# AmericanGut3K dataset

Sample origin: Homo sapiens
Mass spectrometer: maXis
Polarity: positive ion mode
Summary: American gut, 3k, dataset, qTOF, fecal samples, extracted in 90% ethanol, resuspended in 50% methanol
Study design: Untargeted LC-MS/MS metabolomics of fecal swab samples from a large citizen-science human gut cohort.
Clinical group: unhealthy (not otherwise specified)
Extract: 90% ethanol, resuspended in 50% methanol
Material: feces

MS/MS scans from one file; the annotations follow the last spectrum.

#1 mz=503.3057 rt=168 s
87.042 (53) [C4H7O2+] 89.057 (698) [C4H9O2+] 90.061 (27) 107.067 (20) 131.068 (44) [C6H11O3+] 133.084 (907) [C6H13O3+] 134.086 (57) 175.094 (38) [C8H15O4+] 177.110 (541) [C8H17O4+] 178.114 (43) 219.121 (25) 221.136 (172) [C10H21O5+] 265.162 (79) [C12H25O6+] 283.173 (34) [C12H27O7+] 309.190 (53) 327.199 (35) [C14H31O8+ loss of C8H16O4] 353.214 (30) 371.226 (35) 397.241 (22) 415.253 (45) 459.278 (80) 503.305 (999) [precursor]
#2 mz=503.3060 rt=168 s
87.041 (44) 89.057 (654) [C4H9O2+] 90.060 (24) 107.068 (28) [C4H11O3+] 131.069 (42) [C6H11O3+] 133.083 (933) [C6H13O3+] 134.087 (70) 175.094 (37) [C8H15O4+] 177.110 (547) [C8H17O4+] 178.115 (39) 219.121 (19) 221.137 (182) [C10H21O5+] 239.146 (30) [C10H23O6+] 265.163 (85) [C12H25O6+] 283.172 (37) [C12H27O7+] 309.188 (48) 327.201 (38) [C14H31O8+ loss of C8H16O4] 353.216 (39) 371.226 (34) 415.251 (58) 459.278 (62) 503.305 (999) [precursor]
#3 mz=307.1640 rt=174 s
89.059 (64) 91.053 (85) [C7H7+] 107.045 (51) [C2H7N2O3+] 124.072 (95) 136.074 (301) [C8H10NO+ loss of C8H13NO3] 138.090 (417) [C8H12NO+ loss of C8H11NO3] 144.099 (67) 152.068 (82) [C8H10NO2+ loss of C8H13NO2] 153.022 (53) 159.090 (59) [C10H11N2+ loss of C6H12O4] 164.069 (999) [C9H10NO2+ loss of C7H13NO2] 182.081 (165) 188.074 (58) 199.104 (56) 236.118 (59) 237.003 (51) 239.039 (48) 244.064 (56) 245.179 (56) 249.043 (53) 305.164 (69) 307.164 (475) [precursor]
#4 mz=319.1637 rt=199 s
124.074 (65) [C7H10NO+ loss of C10H13NO3] 132.078 (54) [C9H10N+ loss of C8H13NO4] 134.058 (137) [C8H8NO+ loss of C9H15NO3] 135.065 (46) [C5H11O4+ loss of C12H12N2] 136.073 (33) 148.074 (690) [C9H10NO+ loss of C8H13NO3] 149.082 (65) 166.085 (999) [C9H12NO2+ loss of C8H11NO2] 167.087 (80) 176.067 (101) 194.079 (819) [C10H12NO3+ loss of C7H11NO] 195.081 (47) 256.093 (35) 259.143 (90) [C15H19N2O2+ loss of C2H4O2] 273.160 (232) [C16H21N2O2+ loss of CH2O2] 274.163 (61) 291.170 (153) [C16H23N2O3+ loss of CO] 292.172 (51) 301.154 (450) [C17H21N2O3+ loss of H2O] 302.098 (38) 302.153 (95) 319.163 (470) [precursor]
#5 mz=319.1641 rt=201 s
132.079 (50) [C9H10N+ loss of C8H13NO4] 134.059 (144) [C8H8NO+ loss of C9H15NO3] 135.066 (27) 136.073 (28) 148.073 (852) [C9H10NO+ loss of C8H13NO3] 149.079 (99) 166.085 (999) [C9H12NO2+ loss of C8H11NO2] 167.090 (104) 176.068 (106) [C10H10NO2+ loss of C7H13NO2] 194.080 (873) [C10H12NO3+ loss of C7H11NO] 195.083 (78) 231.153 (63) 259.142 (82) [C15H19N2O2+ loss of C2H4O2] 260.143 (35) 273.159 (243) [C16H21N2O2+ loss of CH2O2] 274.163 (49) 291.169 (254) [C16H23N2O3+ loss of CO] 292.177 (28) 301.154 (602) [C17H21N2O3+ loss of H2O] 302.155 (117) 304.112 (31) 319.163 (438) [precursor]
#6 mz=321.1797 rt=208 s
83.084 (108) [C6H11+] 108.077 (167) 126.088 (315) 136.074 (410) [C8H10NO+ loss of C9H15NO3] 137.077 (58) 148.072 (170) 150.088 (379) [C9H12NO+ loss of C8H13NO3] 166.085 (93) [C9H12NO2+ loss of C8H13NO2] 168.099 (999) [C9H14NO2+ loss of C8H11NO2] 178.084 (299) [C10H12NO2+ loss of C7H13NO2] 194.075 (64) 196.095 (481) [C10H14NO3+ loss of C7H11NO] 233.164 (60) [C14H21N2O+ loss of C3H4O3] 261.157 (77) [C15H21N2O2+ loss of C2H4O2] 275.174 (296) [C16H23N2O2+ loss of CH2O2] 276.172 (107) 293.183 (295) [C16H25N2O3+ loss of CO] 294.186 (87) 303.169 (729) [C17H23N2O3+ loss of H2O] 304.172 (149) 319.167 (61) 321.177 (845) [precursor]
#7 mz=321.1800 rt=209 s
108.078 (207) [C7H10N+] 126.090 (231) [C7H12NO+ loss of C10H13NO3] 127.093 (61) 136.073 (380) [C8H10NO+ loss of C9H15NO3] 150.090 (583) [C9H12NO+ loss of C8H13NO3] 151.095 (54) 166.084 (62) [C9H12NO2+ loss of C8H13NO2] 168.100 (999) [C9H14NO2+ loss of C8H11NO2] 169.100 (39) 178.084 (379) [C10H12NO2+ loss of C7H13NO2] 179.090 (89) 196.097 (416) [C10H14NO3+ loss of C7H11NO] 197.101 (68) 215.125 (110) [C11H19O4+ loss of C6H6N2] 261.159 (43) [C15H21N2O2+ loss of C2H4O2] 275.175 (238) [C16H23N2O2+ loss of CH2O2] 276.177 (36) 293.186 (306) [C16H25N2O3+ loss of CO] 294.187 (56) 303.169 (691) [C17H23N2O3+ loss of H2O] 304.173 (100) 321.181 (732) [precursor]
#8 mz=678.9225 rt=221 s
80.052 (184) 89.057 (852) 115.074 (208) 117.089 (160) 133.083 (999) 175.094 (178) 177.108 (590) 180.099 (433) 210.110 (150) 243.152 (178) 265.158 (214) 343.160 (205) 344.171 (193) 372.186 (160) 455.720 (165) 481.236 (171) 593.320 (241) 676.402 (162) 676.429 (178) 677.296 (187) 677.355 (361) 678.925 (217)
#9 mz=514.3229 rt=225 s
89.058 (179) [C4H9O2+] 133.083 (80) [C6H13O3+] 144.080 (52) 166.089 (49) 177.109 (113) [C8H17O4+] 180.100 (117) [C10H14NO2+] 189.105 (44) 197.115 (52) [C11H17O3+] 210.123 (59) 215.125 (999) [C11H19O4+] 216.131 (137) 259.155 (165) 271.145 (40) 303.177 (174) 304.192 (42) 309.174 (51) 395.211 (37) 479.288 (360) 480.283 (73) 497.301 (231) 498.304 (83) 514.324 (263)
#10 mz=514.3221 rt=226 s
89.058 (86) [C4H9O2+] 125.093 (34) 133.084 (81) [C6H13O3+] 155.096 (19) 177.107 (54) 180.100 (26) 197.117 (25) 215.126 (999) [C11H19O4+] 216.128 (107) 221.138 (33) 259.153 (120) [C13H23O5+] 260.156 (25) 303.180 (103) 304.177 (18) 347.201 (38) 391.231 (27) 479.284 (196) [C23H43O10+ loss of H2O + NH3] 480.287 (39) 497.293 (161) [C23H45O11+ loss of NH3] 498.295 (64) 512.320 (19) 514.321 (170) [precursor]
#11 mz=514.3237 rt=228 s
89.058 (329) [C4H9O2+] 102.064 (82) 133.087 (225) 155.096 (72) 166.087 (65) 177.110 (215) [C8H17O4+] 188.102 (132) 199.125 (203) 210.107 (77) 215.125 (999) [C11H19O4+] 216.129 (162) 221.139 (105) 243.145 (113) 259.152 (201) [C13H23O5+] 303.179 (79) 347.206 (78) 479.288 (387) 480.282 (100) 497.292 (303) [C23H45O11+ loss of NH3] 498.296 (96) 512.301 (83) 514.320 (367) [precursor]
#12 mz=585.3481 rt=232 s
89.057 (141) 125.094 (63) [C8H13O+] 133.083 (154) [C6H13O3+] 197.114 (127) [C11H17O3+] 215.125 (999) [C11H19O4+] 216.129 (154) 253.132 (55) 259.153 (155) [C13H23O5+] 299.134 (50) 303.175 (124) [C15H27O6+] 329.193 (70) 346.191 (121) 347.204 (78) [C17H31O7+] 391.224 (85) 421.233 (54) 464.215 (80) 465.222 (58) 479.286 (70) 523.301 (63) [C25H47O11+ loss of C2H6O2] 567.336 (380) [C27H51O12+ loss of H2O] 568.341 (148) 585.347 (107) [precursor]
#13 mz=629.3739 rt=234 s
89.058 (128) [C4H9O2+] 97.099 (46) [C7H13+] 125.092 (77) 133.084 (140) [C6H13O3+] 177.111 (80) [C8H17O4+] 180.099 (44) 197.118 (61) 202.082 (86) 215.125 (999) [C11H19O4+] 216.129 (122) 259.153 (124) [C13H23O5+] 303.177 (142) [C15H27O6+] 329.139 (71) [C12H25O10+] 329.192 (46) [C17H29O6+] 347.205 (121) [C17H31O7+] 391.230 (61) [C19H35O8+] 523.313 (41) 525.308 (39) 611.362 (308) [C29H55O13+ loss of H2O] 612.370 (46) 627.356 (42) 629.373 (167) [precursor]
#14 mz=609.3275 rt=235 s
89.058 (32) 124.076 (32) 133.082 (36) 164.069 (50) [C9H10NO2+] 177.111 (50) 180.100 (999) [C10H14NO2+] 181.103 (156) 182.078 (37) 188.097 (28) 287.135 (42) [C16H19N2O3+] 288.142 (27) 301.152 (172) [C17H21N2O3+] 302.157 (23) 303.169 (594) 304.172 (153) 305.183 (42) [C17H25N2O3+] 317.144 (25) 464.212 (26) 484.241 (81) 486.252 (27) 607.332 (262) 609.325 (206) [precursor]
#15 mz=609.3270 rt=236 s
122.056 (22) 124.073 (62) 133.083 (70) 134.093 (29) 138.088 (25) 164.070 (31) 177.109 (23) 180.100 (999) [C10H14NO2+] 181.105 (61) 182.081 (63) [C9H12NO3+] 287.135 (33) 288.133 (23) 301.156 (173) [C22H21O+] 302.159 (45) 303.169 (535) 304.172 (130) 305.174 (31) 317.146 (48) 484.239 (59) 486.249 (24) 607.319 (111) 609.331 (111)
#16 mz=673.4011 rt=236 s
81.068 (32) 89.058 (67) [C4H9O2+] 95.082 (51) 125.094 (43) [C8H13O+] 133.084 (73) [C6H13O3+] 176.092 (31) 177.109 (56) [C8H17O4+] 185.110 (39) 189.101 (33) 197.114 (46) [C11H17O3+] 215.126 (999) [C11H19O4+] 216.129 (127) 259.148 (64) [C20H19+] 285.167 (40) [C15H25O5+] 303.181 (108) 304.187 (34) 347.200 (104) 435.260 (37) 655.390 (196) [C31H59O14+ loss of H2O] 656.395 (93) 671.317 (43) 673.400 (124) [precursor]
#17 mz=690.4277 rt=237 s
89.056 (84) 133.084 (74) [C6H13O3+] 197.115 (43) [C11H17O3+] 215.127 (619) [C11H19O4+] 216.130 (74) 217.131 (18) 241.142 (20) 259.153 (154) [C13H23O5+] 260.155 (31) 303.176 (84) [C15H27O6+] 304.185 (23) 329.194 (27) [C17H29O6+] 347.205 (43) [C17H31O7+] 353.150 (18) 391.226 (39) 655.399 (42) 656.393 (53) 657.396 (16) 673.403 (115) 674.405 (50) 675.415 (21) 690.428 (999) [precursor]
#18 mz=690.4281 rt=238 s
89.058 (104) [C4H9O2+] 125.097 (27) 133.085 (109) [C6H13O3+] 177.111 (42) [C8H17O4+] 189.113 (36) 197.117 (93) [C11H17O3+] 207.117 (29) 215.126 (999) [C11H19O4+] 216.131 (110) 221.128 (25) 241.141 (30) 259.150 (121) [C13H23O5+] 260.160 (42) [C16H22NO2+] 303.175 (98) [C15H27O6+] 304.185 (49) 479.286 (27) 504.314 (28) 655.391 (41) 656.392 (51) 673.404 (92) 674.409 (30) 690.428 (879) [precursor]
#19 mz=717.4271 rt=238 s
89.058 (165) [C4H9O2+] 125.094 (77) [C8H13O+] 133.086 (224) [C6H13O3+] 161.098 (45) 177.111 (65) [C8H17O4+] 207.054 (68) 215.127 (999) [C11H19O4+] 216.128 (197) 221.131 (57) [C17H17+] 259.153 (106) [C13H23O5+] 301.146 (74) [C11H25O9+] 302.082 (51) 303.177 (122) [C15H27O6+] 305.186 (64) [C22H25O+] 343.166 (74) [C24H23O2+] 347.201 (97) [C17H31O7+] 479.291 (70) 567.345 (92) [C31H51O9+ loss of C2H14O7] 699.411 (254) [C33H63O15+ loss of H2O] 700.423 (73) 715.383 (107) 717.424 (227) [precursor]
#20 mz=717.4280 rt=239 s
89.058 (137) [C4H9O2+] 133.085 (100) [C6H13O3+] 177.108 (66) 180.101 (54) 197.117 (71) [C11H17O3+] 215.126 (999) [C11H19O4+] 216.130 (186) 217.136 (84) 241.143 (72) [C13H21O4+] 259.155 (221) 264.095 (58) 303.180 (240) [C15H27O6+] 304.177 (55) 347.203 (253) [C17H31O7+] 383.221 (50) 387.198 (53) [C19H31O8+] 391.227 (55) [C19H35O8+] 457.283 (65) 472.241 (60) 655.409 (72) 699.417 (244) 717.426 (92) [precursor]
#21 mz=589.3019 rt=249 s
199.132 (46) [C11H19O3+] 299.137 (340) 300.142 (61) 318.157 (36) [C20H20N3O+] 333.183 (143) [C23H25O2+] 334.188 (48) 343.167 (37) [C24H23O2+] 346.190 (201) 347.195 (46) 348.206 (93) 392.196 (66) 405.203 (55) [C26H29O4+ loss of C7H12N4O2] 406.213 (137) 407.212 (51) 421.235 (84) 464.217 (373) 465.224 (358) [C28H33O6+ loss of C5H8N4] 466.232 (618) 467.238 (167) 586.381 (51) 587.286 (52) 589.302 (999) [precursor]
#22 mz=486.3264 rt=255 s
87.044 (47) [C4H7O2+] 89.058 (42) [C4H9O2+] 102.065 (26) 133.084 (125) [C6H13O3+] 137.025 (22) 143.105 (999) [C8H15O2+] 144.109 (176) 145.113 (26) 174.086 (22) 180.106 (36) 237.070 (22) 283.237 (24) 285.123 (31) 343.154 (26) 345.141 (33) 359.162 (26) 383.307 (25) 384.194 (27) 424.734 (25) 469.301 (378) [C22H45O10+ loss of NH3] 470.304 (104) 486.325 (408) [precursor]
#23 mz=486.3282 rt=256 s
89.057 (146) 133.082 (52) 143.083 (83) [C11H11+] 143.105 (999) [C8H15O2+] 144.107 (67) 144.942 (31) 145.109 (35) 171.115 (53) [C13H15+] 185.129 (37) 220.089 (31) 221.134 (90) [C10H21O5+] 256.977 (35) 265.163 (40) [C12H25O6+] 290.212 (32) 329.185 (40) 427.216 (49) 429.299 (45) 469.301 (382) [C22H45O10+ loss of NH3] 470.302 (60) 471.354 (34) 484.182 (42) 486.324 (337) [precursor]
#24 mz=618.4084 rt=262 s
89.058 (162) [C4H9O2+] 133.086 (201) [C6H13O3+] 143.105 (999) [C8H15O2+] 144.108 (91) 243.933 (72) 245.935 (164) 247.928 (99) 248.914 (74) 267.944 (122) 269.937 (112) 274.928 (100) 311.945 (75) 329.954 (72) 393.971 (115) 413.978 (75) 415.971 (95) 455.978 (105) 477.991 (159) 540.003 (238) 558.029 (79) 601.376 (162) [C28H57O13+ loss of NH3] 618.405 (603) [precursor]
#25 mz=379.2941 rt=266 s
117.065 (57) [C4H9N2O2+] 123.114 (35) [C9H15+] 147.078 (44) [C10H11O+] 152.068 (31) [C8H10NO2+] 163.075 (41) [C10H11O2+] 165.091 (40) 166.079 (34) 171.113 (31) [C8H15N2O2+] 175.111 (40) [C12H15O+] 189.088 (34) [C12H13O2+ loss of C10H26N2O] 227.180 (50) 237.162 (33) 240.100 (29) 273.185 (72) 319.147 (54) 339.179 (51) 340.145 (30) 344.258 (76) [C22H34NO2+ loss of H2O + NH3] 361.230 (65) 361.284 (683) [C22H37N2O2+ loss of H2O] 362.287 (163) 379.295 (999) [precursor]

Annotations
1 (503.3057): Neutral formula C22H46O12 ([M+H]+); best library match undecaethylene glycol, SMILES OCCOCCOCCOCCOCCOCCOCCOCCOCCOCCOCCO.
2 (503.3060): undecaethylene glycol, C22H46O12, [M+H]+, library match (level 2). SMILES O(CCO)CCOCCOCCOCCOCCOCCOCCOCCOCCOCCO
3 (307.1640): Ion formula C16H23N2O4+; adduct and structure open.
4 (319.1637): Likely formula C17H22N2O4 ([M+H]+, ion C17H23N2O4+). Confidence 0.95.
5 (319.1641): Likely formula C17H22N2O4 ([M+H]+, ion C17H23N2O4+). Confidence 0.96.
6 (321.1797): Likely formula C17H24N2O4 ([M+H]+, ion C17H25N2O4+). Confidence 0.89.
7 (321.1800): Likely formula C17H24N2O4 ([M+H]+, ion C17H25N2O4+).
8 (678.9225): Unassigned.
9 (514.3229): Likely formula C23H44O11 ([M+NH4]+, ion C23H48NO11+). Confidence 0.91.
Ranked candidates for C23H44O11 [M+NH4]+: O=C(O)CCCCCCCC(=O)OCCOCCOCCOCCOCCOCCOCCO (in silico) (20%); something else (80%)
10 (514.3221): Likely formula C23H44O11 ([M+NH4]+, ion C23H48NO11+). Confidence 0.93.
Ranked candidates for C23H44O11 [M+NH4]+: O=C(O)CCCCCCCC(=O)OCCOCCOCCOCCOCCOCCOCCO (in silico) (20%); something else (80%)
11 (514.3237): Ion formula C23H48NO11+; adduct and structure open. Confidence 0.95.
12 (585.3481): Likely formula C27H52O13 ([M+H]+, ion C27H53O13+).
Ranked candidates for C27H52O13 [M+H]+: O=C(O)CCCCCCCC(=O)OCCOCCOCCOCCOCCOCCOCCOCCOCCO (in silico) (17%); O=C(CCCCCCCC(=O)OCCOCCOCCOCCOCCO)OCCOCCOCCOCCO (in silico) (4%); something else (79%)
13 (629.3739): Likely formula C29H56O14 ([M+H]+, ion C29H57O14+). Confidence 0.96.
Ranked candidates for C29H56O14 [M+H]+: O=C(O)CCCCCCCC(=O)OCCOCCOCCOCCOCCOCCOCCOCCOCCOCCO (in silico) (20%); something else (80%)
14 (609.3275): Likely formula C33H44N4O7 ([M+H]+, ion C33H45N4O7+). Confidence 0.94.
Ranked candidates for C33H44N4O7 [M+H]+: CCC1=C(C)C(Cc2[nH]c(Cc3[nH]c(CC4NC(=O)C(C)=C4CCO)c(C)c3CCC(=O)O)c(CCC(=O)O)c2C)NC1=O (12%); CCC1C(=O)NC(Cc2[nH]c(Cc3[nH]c(C=C4NC(=O)C(C)C4CC)c(C)c3CCC(=O)O)c(CCC(=O)O)c2C)C1=CO (3%); something else (85%)
15 (609.3270): Likely formula C33H44N4O7 ([M+H]+, ion C33H45N4O7+). Likely class: Tetrapyrroles and derivatives. Confidence 0.93.
Ranked candidates for C33H44N4O7 [M+H]+: CCC1=C(C)C(Cc2[nH]c(Cc3[nH]c(CC4NC(=O)C(C)=C4CCO)c(C)c3CCC(=O)O)c(CCC(=O)O)c2C)NC1=O (12%); CCC1C(=O)NC(Cc2[nH]c(Cc3[nH]c(C=C4NC(=O)C(C)C4CC)c(C)c3CCC(=O)O)c(CCC(=O)O)c2C)C1=CO (3%); something else (85%)
16 (673.4011): Likely formula C31H60O15 ([M+H]+, ion C31H61O15+). Confidence 0.94.
Ranked candidates for C31H60O15 [M+H]+: O=C(O)CCCCCCCC(=O)OCCOCCOCCOCCOCCOCCOCCOCCOCCOCCOCCO (in silico) (22%); something else (78%)
17 (690.4277): Likely formula C31H60O15 ([M+NH4]+, ion C31H64NO15+).
Ranked candidates for C31H60O15 [M+NH4]+: O=C(O)CCCCCCCC(=O)OCCOCCOCCOCCOCCOCCOCCOCCOCCOCCOCCO (in silico) (19%); something else (81%)
18 (690.4281): Likely formula C31H60O15 ([M+NH4]+, ion C31H64NO15+).
Ranked candidates for C31H60O15 [M+NH4]+: O=C(O)CCCCCCCC(=O)OCCOCCOCCOCCOCCOCCOCCOCCOCCOCCOCCO (in silico) (19%); something else (81%)
19 (717.4271): Likely formula C33H64O16 ([M+H]+, ion C33H65O16+). Confidence 0.93.
Ranked candidates for C33H64O16 [M+H]+: O=C(O)CCCCCCCC(=O)OCCOCCOCCOCCOCCOCCOCCOCCOCCOCCOCCOCCO (in silico) (21%); something else (79%)
20 (717.4280): Likely formula C33H64O16 ([M+H]+, ion C33H65O16+).
Ranked candidates for C33H64O16 [M+H]+: O=C(O)CCCCCCCC(=O)OCCOCCOCCOCCOCCOCCOCCOCCOCCOCCOCCOCCO (in silico) (21%); something else (79%)
21 (589.3019): Likely formula C33H40N4O6 ([M+H]+, ion C33H41N4O6+). Likely class: Tetrapyrroles and derivatives. Confidence 0.96.
22 (486.3264): Likely formula C22H44O10 ([M+NH4]+, ion C22H48NO10+).
Ranked candidates for C22H44O10 [M+NH4]+: CCCCCC(=O)OCCOCCOCCOCCOCCOCCOCCOCCO (45%); something else (55%)
23 (486.3282): Likely formula C22H44O10 ([M+NH4]+, ion C22H48NO10+).
Ranked candidates for C22H44O10 [M+NH4]+: CCCCCC(=O)OCCOCCOCCOCCOCCOCCOCCOCCO (45%); something else (55%)
24 (618.4084): Likely formula C28H56O13 ([M+NH4]+, ion C28H60NO13+). Confidence 0.97.
Ranked candidates for C28H56O13 [M+NH4]+: CCCCCC(=O)OCCOCCOCCOCCOCCOCCOCCOCCOCCOCCOCCO (50%); CCC(C)(C)C(=O)OCCOCCOCCOCCOCCOCCOCCOCCOCCOCCOCCO (10%); something else (40%)
25 (379.2941): Ion formula probably C22H39N2O3+.
